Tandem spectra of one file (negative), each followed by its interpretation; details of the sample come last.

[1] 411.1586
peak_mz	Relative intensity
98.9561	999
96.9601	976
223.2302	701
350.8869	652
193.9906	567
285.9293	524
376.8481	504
Unassigned. CE 27.5.

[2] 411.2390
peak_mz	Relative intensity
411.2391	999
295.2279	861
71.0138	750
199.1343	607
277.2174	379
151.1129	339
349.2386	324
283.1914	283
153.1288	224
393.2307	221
Likely formula C22H36O7 ([M-H]-, ion C22H35O7-). (p = 0.98). CE 27.5.
Fragment ions: m/z 71.0138 C3H3O2- | m/z 151.1129 C10H15O- | m/z 153.1288 C10H17O- | m/z 199.1343 C11H19O3- | m/z 277.2174 C18H29O2- | m/z 283.1914 C16H27O4- | m/z 295.2279 C18H31O3- | m/z 349.2386 C21H33O4- (CH2O3 lost) | m/z 411.2391 C22H35O7- (precursor)

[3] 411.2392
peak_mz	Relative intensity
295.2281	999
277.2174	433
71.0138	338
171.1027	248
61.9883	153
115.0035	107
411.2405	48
The ion is C22H35O7-. Likely class: Fatty Acyls. (p = 0.96). CE 27.5.
Fragment ions: m/z 71.0138 C3H3O2- | m/z 115.0035 C4H3O4- | m/z 171.1027 C9H15O3- | m/z 277.2174 C18H29O2- | m/z 295.2281 C18H31O3- | m/z 411.2405 C22H35O7- (precursor)

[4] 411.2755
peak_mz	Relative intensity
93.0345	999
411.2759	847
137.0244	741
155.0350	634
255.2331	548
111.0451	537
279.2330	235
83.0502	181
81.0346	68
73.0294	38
The ion is C23H39O6-. (p = 1.00). CE 27.5.
Fragment ions: m/z 81.0346 C5H5O- | m/z 83.0502 C5H7O- | m/z 93.0345 C6H5O- | m/z 111.0451 C6H7O2- | m/z 137.0244 C7H5O3- | m/z 155.0350 C7H7O4- | m/z 255.2331 C16H31O2- | m/z 279.2330 C18H31O2- | m/z 411.2759 C23H39O6- (precursor)

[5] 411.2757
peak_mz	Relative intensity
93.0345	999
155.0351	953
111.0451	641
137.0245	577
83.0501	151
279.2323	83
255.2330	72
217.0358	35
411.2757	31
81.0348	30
The ion is C23H39O6-. (p = 1.00). CE 27.5.
Fragment ions: m/z 83.0501 C5H7O- | m/z 93.0345 C6H5O- | m/z 111.0451 C6H7O2- | m/z 137.0245 C7H5O3- | m/z 155.0351 C7H7O4- | m/z 255.2330 C16H31O2- | m/z 279.2323 C18H31O2- | m/z 411.2757 C23H39O6- (precursor)

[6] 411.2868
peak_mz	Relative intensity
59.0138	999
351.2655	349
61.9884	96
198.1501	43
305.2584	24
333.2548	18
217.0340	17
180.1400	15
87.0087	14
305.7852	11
The ion is C22H39N2O5-. (p = 0.96). CE 27.5.
Fragment ions: m/z 59.0138 C2H3O2- | m/z 198.1501 C11H20NO2- | m/z 351.2655 C20H35N2O3- (C2H4O2 lost)

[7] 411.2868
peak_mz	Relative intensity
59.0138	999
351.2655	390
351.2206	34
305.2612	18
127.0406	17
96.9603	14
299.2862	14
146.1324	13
The ion is C22H39N2O5-. (p = 0.96). CE 27.5.
Fragment ions: m/z 59.0138 C2H3O2- | m/z 351.2655 C20H35N2O3- (C2H4O2 lost)

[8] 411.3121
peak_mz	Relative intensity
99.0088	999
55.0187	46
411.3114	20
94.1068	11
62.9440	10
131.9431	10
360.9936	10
The ion is C24H43O5-. Likely class: Fatty Acyls. (p = 0.97). CE 27.5.
Fragment ions: m/z 55.0187 C3H3O- | m/z 99.0088 C4H3O3- | m/z 411.3114 C24H43O5- (precursor)

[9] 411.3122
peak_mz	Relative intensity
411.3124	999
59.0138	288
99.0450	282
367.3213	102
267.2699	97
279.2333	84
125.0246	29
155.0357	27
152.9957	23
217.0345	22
Tentative composition C24H43O5-. (p = 0.82). CE 27.5.
Fragment ions: m/z 59.0138 C2H3O2- | m/z 99.0450 C5H7O2- | m/z 125.0246 C6H5O3- | m/z 155.0357 C7H7O4- | m/z 267.2699 C18H35O- | m/z 279.2333 C18H31O2- | m/z 367.3213 C23H43O3- (CO2 lost) | m/z 411.3124 C24H43O5- (precursor)

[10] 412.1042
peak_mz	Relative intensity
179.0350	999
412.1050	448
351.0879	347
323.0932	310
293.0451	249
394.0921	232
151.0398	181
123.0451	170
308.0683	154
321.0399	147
The ion is C21H18NO8-. (p = 0.99). CE 27.5.
Fragment ions: m/z 123.0451 C7H7O2- | m/z 151.0398 C8H7O3- | m/z 179.0350 C9H7O4- | m/z 293.0451 C17H9O5- | m/z 308.0683 C18H12O5-• | m/z 323.0932 C19H15O5- (C2H3NO3 lost) | m/z 351.0879 C20H15O6- (CH3NO2 lost) | m/z 394.0921 C21H16NO7- (H2O lost) | m/z 412.1050 C21H18NO8- (precursor)

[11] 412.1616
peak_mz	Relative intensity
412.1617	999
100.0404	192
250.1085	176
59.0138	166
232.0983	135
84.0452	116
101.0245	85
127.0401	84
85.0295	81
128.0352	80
Likely formula C19H27NO9 ([M-H]-, ion C19H26NO9-). (p = 0.97). CE 27.5.
Fragment ions: m/z 59.0138 C2H3O2- | m/z 84.0452 C4H6NO- | m/z 85.0295 C4H5O2- | m/z 100.0404 C4H6NO2- | m/z 101.0245 C4H5O3- | m/z 127.0401 C6H7O3- | m/z 128.0352 C5H6NO3- | m/z 232.0983 C13H14NO3- | m/z 250.1085 C13H16NO4- | m/z 412.1617 C19H26NO9- (precursor)

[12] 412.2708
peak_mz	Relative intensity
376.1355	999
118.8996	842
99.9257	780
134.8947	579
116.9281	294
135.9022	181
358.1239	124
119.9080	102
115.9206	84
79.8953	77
No confident match or formula. CE 27.5.

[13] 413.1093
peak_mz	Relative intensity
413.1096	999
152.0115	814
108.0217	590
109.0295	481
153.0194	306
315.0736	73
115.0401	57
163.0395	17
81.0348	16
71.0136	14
Likely formula C18H22O11 ([M-H]-, ion C18H21O11-). (p = 0.99). CE 27.5.
Fragment ions: m/z 108.0217 C6H4O2-• | m/z 109.0295 C6H5O2- | m/z 115.0401 C5H7O3- | m/z 152.0115 C7H4O4-• | m/z 153.0194 C7H5O4- | m/z 315.0736 C13H15O9- (C5H6O2 lost) | m/z 413.1096 C18H21O11- (precursor)

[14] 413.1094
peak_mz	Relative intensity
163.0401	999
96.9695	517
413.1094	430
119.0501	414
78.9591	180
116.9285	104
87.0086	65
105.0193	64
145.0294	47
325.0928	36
Likely formula C18H22O11 ([M-H]-, ion C18H21O11-). Likely class: Organooxygen compounds. (p = 0.95). CE 27.5.
Fragment ions: m/z 87.0086 C3H3O3- | m/z 105.0193 C3H5O4- | m/z 119.0501 C8H7O- | m/z 145.0294 C9H5O2- | m/z 163.0401 C9H7O3- | m/z 413.1094 C18H21O11- (precursor)

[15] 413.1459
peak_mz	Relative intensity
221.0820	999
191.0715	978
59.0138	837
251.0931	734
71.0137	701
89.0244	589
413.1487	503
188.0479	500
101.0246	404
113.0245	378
Unknown. CE 27.5.

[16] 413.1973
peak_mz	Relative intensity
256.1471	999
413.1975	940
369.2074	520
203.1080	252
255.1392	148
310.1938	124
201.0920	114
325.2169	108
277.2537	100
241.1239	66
Tentative composition C24H29O6-. (p = 0.73). CE 27.5.
Fragment ions: m/z 201.0920 C13H13O2- | m/z 203.1080 C13H15O2- | m/z 241.1239 C16H17O2- | m/z 255.1392 C17H19O2- | m/z 256.1471 C17H20O2-• | m/z 310.1938 C21H26O2-• | m/z 325.2169 C22H29O2- (C2O4 lost) | m/z 369.2074 C23H29O4- (CO2 lost) | m/z 413.1975 C24H29O6- (precursor)

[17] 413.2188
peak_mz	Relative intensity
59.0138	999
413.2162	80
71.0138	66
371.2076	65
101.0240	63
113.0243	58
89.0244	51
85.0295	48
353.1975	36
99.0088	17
Likely formula C21H34O8 ([M-H]-, ion C21H33O8-). (p = 0.98). CE 27.5.
Fragment ions: m/z 59.0138 C2H3O2- | m/z 71.0138 C3H3O2- | m/z 85.0295 C4H5O2- | m/z 89.0244 C3H5O3- | m/z 101.0240 C4H5O3- | m/z 113.0243 C5H5O3- | m/z 371.2076 C19H31O7- (C2H2O lost) | m/z 413.2162 C21H33O8- (precursor)
Possible structures for C21H34O8 [M-H]- (probability): CC(=O)OC1C(OC(C)CCC2C(C)=CC(=O)CC2(C)C)OC(CO)C(O)C1O (in silico) (10%) | none of these (90%)

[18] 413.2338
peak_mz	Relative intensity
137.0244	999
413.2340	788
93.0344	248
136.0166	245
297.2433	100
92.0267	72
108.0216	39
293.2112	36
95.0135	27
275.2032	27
The ion is C25H33O5-. (p = 0.97). CE 27.5.
Fragment ions: m/z 93.0344 C6H5O- | m/z 136.0166 C7H4O3-• | m/z 137.0244 C7H5O3- | m/z 413.2340 C25H33O5- (precursor)

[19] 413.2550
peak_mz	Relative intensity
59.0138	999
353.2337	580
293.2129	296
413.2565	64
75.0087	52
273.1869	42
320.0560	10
The ion is C22H37O7-. (p = 0.96). CE 27.5.
Fragment ions: m/z 59.0138 C2H3O2- | m/z 75.0087 C2H3O3- | m/z 293.2129 C18H29O3- | m/z 353.2337 C20H33O5- (C2H4O2 lost) | m/z 413.2565 C22H37O7- (precursor)

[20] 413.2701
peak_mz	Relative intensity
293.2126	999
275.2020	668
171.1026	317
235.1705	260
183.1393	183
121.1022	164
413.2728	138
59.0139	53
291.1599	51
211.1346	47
The ion is C26H37O4-. (p = 0.98). CE 27.5.
Fragment ions: m/z 59.0139 C2H3O2- | m/z 121.1022 C9H13- | m/z 171.1026 C9H15O3- | m/z 183.1393 C11H19O2- | m/z 211.1346 C12H19O3- | m/z 235.1705 C15H23O2- | m/z 275.2020 C18H27O2- | m/z 291.1599 C17H23O4- | m/z 293.2126 C18H29O3- | m/z 413.2728 C26H37O4- (precursor)

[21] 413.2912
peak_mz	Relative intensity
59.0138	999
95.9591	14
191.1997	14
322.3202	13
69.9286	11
Likely formula C23H42O6 ([M-H]-, ion C23H41O6-). (p = 0.91). CE 27.5.
Fragment ions: m/z 59.0138 C2H3O2-

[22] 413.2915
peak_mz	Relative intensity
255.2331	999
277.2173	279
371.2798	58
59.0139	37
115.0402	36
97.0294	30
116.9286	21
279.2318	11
Tentative composition C23H41O6-. (p = 0.74). CE 27.5.
Fragment ions: m/z 255.2331 C16H31O2- | m/z 277.2173 C18H29O2- | m/z 371.2798 C21H39O5- (C2H2O lost)

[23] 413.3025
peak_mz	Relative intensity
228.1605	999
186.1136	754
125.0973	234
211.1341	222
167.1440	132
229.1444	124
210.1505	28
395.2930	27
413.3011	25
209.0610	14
Tentative composition C22H41N2O5-. (p = 0.63). CE 27.5.
Fragment ions: m/z 125.0973 C8H13O- | m/z 167.1440 C11H19O- | m/z 186.1136 C9H16NO3- | m/z 211.1341 C12H19O3- | m/z 228.1605 C12H22NO3- | m/z 229.1444 C12H21O4- | m/z 413.3011 C22H41N2O5- (precursor)

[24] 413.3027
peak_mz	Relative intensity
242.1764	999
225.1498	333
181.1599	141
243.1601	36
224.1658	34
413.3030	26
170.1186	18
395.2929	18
Tentative composition C22H41N2O5-. (p = 0.68). CE 27.5.
Fragment ions: m/z 181.1599 C12H21O- | m/z 225.1498 C13H21O3- | m/z 242.1764 C13H24NO3- | m/z 413.3030 C22H41N2O5- (precursor)

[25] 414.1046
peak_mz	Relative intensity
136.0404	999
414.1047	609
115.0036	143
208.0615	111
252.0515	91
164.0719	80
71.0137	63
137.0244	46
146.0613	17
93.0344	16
Likely formula C17H21NO11 ([M-H]-, ion C17H20NO11-). Likely class: Carboxylic acids and derivatives. (p = 1.00). CE 27.5.
Fragment ions: m/z 71.0137 C3H3O2- | m/z 115.0036 C4H3O4- | m/z 136.0404 C7H6NO2- | m/z 137.0244 C7H5O3- | m/z 164.0719 C9H10NO2- | m/z 208.0615 C10H10NO4- | m/z 252.0515 C11H10NO6- | m/z 414.1047 C17H20NO11- (precursor)
Possible structures for C17H21NO11 [M-H]- (probability): O=C(O)CC(NC(=O)c1ccccc1OC1OC(CO)C(O)C(O)C1O)C(=O)O (in silico) (22%) | none of these (78%)

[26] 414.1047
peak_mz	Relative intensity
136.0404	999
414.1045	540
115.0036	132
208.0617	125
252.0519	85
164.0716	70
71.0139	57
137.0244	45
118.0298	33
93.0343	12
Likely formula C17H21NO11 ([M-H]-, ion C17H20NO11-). Likely class: Carboxylic acids and derivatives. (p = 1.00). CE 27.5.
Fragment ions: m/z 71.0139 C3H3O2- | m/z 115.0036 C4H3O4- | m/z 136.0404 C7H6NO2- | m/z 137.0244 C7H5O3- | m/z 164.0716 C9H10NO2- | m/z 208.0617 C10H10NO4- | m/z 252.0519 C11H10NO6- | m/z 414.1045 C17H20NO11- (precursor)
Possible structures for C17H21NO11 [M-H]- (probability): O=C(O)CC(NC(=O)c1ccccc1OC1OC(CO)C(O)C(O)C1O)C(=O)O (in silico) (22%) | none of these (78%)

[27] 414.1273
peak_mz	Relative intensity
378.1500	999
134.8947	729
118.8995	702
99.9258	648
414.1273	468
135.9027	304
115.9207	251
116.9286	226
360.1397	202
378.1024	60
Unknown. CE 27.5.

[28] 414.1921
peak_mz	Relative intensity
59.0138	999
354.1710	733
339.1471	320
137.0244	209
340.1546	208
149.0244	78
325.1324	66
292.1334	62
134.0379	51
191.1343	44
Tentative composition C23H28NO6-. (p = 0.87). CE 27.5.
Fragment ions: m/z 59.0138 C2H3O2- | m/z 137.0244 C7H5O3- | m/z 149.0244 C8H5O3- | m/z 292.1334 C19H18NO2- | m/z 339.1471 C20H21NO4-• | m/z 340.1546 C20H22NO4- (C3H6O2 lost) | m/z 354.1710 C21H24NO4- (C2H4O2 lost)

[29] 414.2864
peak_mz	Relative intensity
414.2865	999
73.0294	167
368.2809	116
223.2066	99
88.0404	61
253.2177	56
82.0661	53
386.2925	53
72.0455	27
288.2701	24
The ion is C22H40NO6-. (p = 0.91). CE 27.5.
Fragment ions: m/z 72.0455 C3H6NO- | m/z 73.0294 C3H5O2- | m/z 82.0661 C5H8N- | m/z 88.0404 C3H6NO2- | m/z 223.2066 C15H27O- | m/z 253.2177 C16H29O2- | m/z 288.2701 C20H34N- | m/z 368.2809 C21H38NO4- (CH2O2 lost) | m/z 386.2925 C21H40NO5- (CO lost) | m/z 414.2865 C22H40NO6- (precursor)

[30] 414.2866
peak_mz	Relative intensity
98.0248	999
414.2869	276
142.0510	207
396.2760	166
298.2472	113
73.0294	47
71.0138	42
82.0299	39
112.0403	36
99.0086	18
Tentative composition C22H40NO6-. (p = 0.82). CE 27.5.
Fragment ions: m/z 71.0138 C3H3O2- | m/z 73.0294 C3H5O2- | m/z 98.0248 C4H4NO2- | m/z 142.0510 C6H8NO3- | m/z 396.2760 C22H38NO5- (H2O lost) | m/z 414.2869 C22H40NO6- (precursor)

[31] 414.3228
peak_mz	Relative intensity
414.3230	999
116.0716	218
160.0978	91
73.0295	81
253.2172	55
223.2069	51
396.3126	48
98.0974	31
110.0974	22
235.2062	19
The ion is C23H44NO5-. (p = 0.99). CE 27.5.
Fragment ions: m/z 73.0295 C3H5O2- | m/z 98.0974 C6H12N- | m/z 110.0974 C7H12N- | m/z 116.0716 C5H10NO2- | m/z 160.0978 C7H14NO3- | m/z 223.2069 C15H27O- | m/z 235.2062 C16H27O- | m/z 253.2172 C16H29O2- | m/z 396.3126 C23H42NO4- (H2O lost) | m/z 414.3230 C23H44NO5- (precursor)

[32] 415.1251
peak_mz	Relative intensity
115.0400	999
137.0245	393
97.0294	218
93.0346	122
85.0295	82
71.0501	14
Tentative composition C18H23O11-. (p = 0.73). CE 27.5.
Fragment ions: m/z 85.0295 C4H5O2- | m/z 93.0346 C6H5O- | m/z 97.0294 C5H5O2- | m/z 115.0400 C5H7O3- | m/z 137.0245 C7H5O3-

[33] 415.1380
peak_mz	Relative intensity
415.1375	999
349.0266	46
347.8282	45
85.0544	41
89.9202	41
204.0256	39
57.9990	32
No confident match or formula. CE 27.5.

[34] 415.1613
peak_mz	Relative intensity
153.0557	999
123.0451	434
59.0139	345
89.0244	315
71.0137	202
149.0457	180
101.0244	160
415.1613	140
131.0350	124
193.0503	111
Likely formula C19H28O10 ([M-H]-, ion C19H27O10-). (p = 0.95). CE 27.5.
Fragment ions: m/z 59.0139 C2H3O2- | m/z 71.0137 C3H3O2- | m/z 89.0244 C3H5O3- | m/z 101.0244 C4H5O3- | m/z 123.0451 C7H7O2- | m/z 131.0350 C5H7O4- | m/z 149.0457 C5H9O5- | m/z 153.0557 C8H9O3- | m/z 193.0503 C10H9O4- | m/z 415.1613 C19H27O10- (precursor)

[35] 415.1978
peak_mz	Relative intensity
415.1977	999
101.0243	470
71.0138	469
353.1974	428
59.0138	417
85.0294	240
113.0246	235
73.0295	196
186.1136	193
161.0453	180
Likely formula C20H32O9 ([M-H]-, ion C20H31O9-). (p = 0.96). CE 27.5.
Fragment ions: m/z 59.0138 C2H3O2- | m/z 71.0138 C3H3O2- | m/z 73.0295 C3H5O2- | m/z 85.0294 C4H5O2- | m/z 101.0243 C4H5O3- | m/z 113.0246 C5H5O3- | m/z 161.0453 C6H9O5- | m/z 353.1974 C19H29O6- (CH2O3 lost) | m/z 415.1977 C20H31O9- (precursor)

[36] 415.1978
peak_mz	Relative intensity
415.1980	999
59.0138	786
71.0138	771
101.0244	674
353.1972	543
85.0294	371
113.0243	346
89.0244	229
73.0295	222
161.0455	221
Likely formula C20H32O9 ([M-H]-, ion C20H31O9-). (p = 0.97). CE 27.5.
Fragment ions: m/z 59.0138 C2H3O2- | m/z 71.0138 C3H3O2- | m/z 73.0295 C3H5O2- | m/z 85.0294 C4H5O2- | m/z 89.0244 C3H5O3- | m/z 101.0244 C4H5O3- | m/z 113.0243 C5H5O3- | m/z 161.0455 C6H9O5- | m/z 353.1972 C19H29O6- (CH2O3 lost) | m/z 415.1980 C20H31O9- (precursor)

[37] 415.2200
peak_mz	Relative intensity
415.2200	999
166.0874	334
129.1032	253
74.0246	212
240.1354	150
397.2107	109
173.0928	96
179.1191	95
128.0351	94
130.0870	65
Likely formula C18H32N4O7 ([M-H]-, ion C18H31N4O7-). (p = 1.00). CE 27.5.
Fragment ions: m/z 74.0246 C2H4NO2- | m/z 128.0351 C5H6NO3- | m/z 129.1032 C6H13N2O- | m/z 130.0870 C6H12NO2- | m/z 166.0874 C9H12NO2- | m/z 173.0928 C7H13N2O3- | m/z 179.1191 C10H15N2O- | m/z 240.1354 C11H18N3O3- | m/z 397.2107 C18H29N4O6- (H2O lost) | m/z 415.2200 C18H31N4O7- (precursor)

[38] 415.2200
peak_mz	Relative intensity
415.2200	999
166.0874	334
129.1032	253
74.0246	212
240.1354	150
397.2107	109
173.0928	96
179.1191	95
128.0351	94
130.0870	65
Likely formula C18H32N4O7 ([M-H]-, ion C18H31N4O7-). (p = 1.00). CE 27.5.
Fragment ions: m/z 74.0246 C2H4NO2- | m/z 128.0351 C5H6NO3- | m/z 129.1032 C6H13N2O- | m/z 130.0870 C6H12NO2- | m/z 166.0874 C9H12NO2- | m/z 173.0928 C7H13N2O3- | m/z 179.1191 C10H15N2O- | m/z 240.1354 C11H18N3O3- | m/z 397.2107 C18H29N4O6- (H2O lost) | m/z 415.2200 C18H31N4O7- (precursor)

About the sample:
Organism listed for the study: Coptis chinensis
Mass spectrometer: Q Exactive
Dataset: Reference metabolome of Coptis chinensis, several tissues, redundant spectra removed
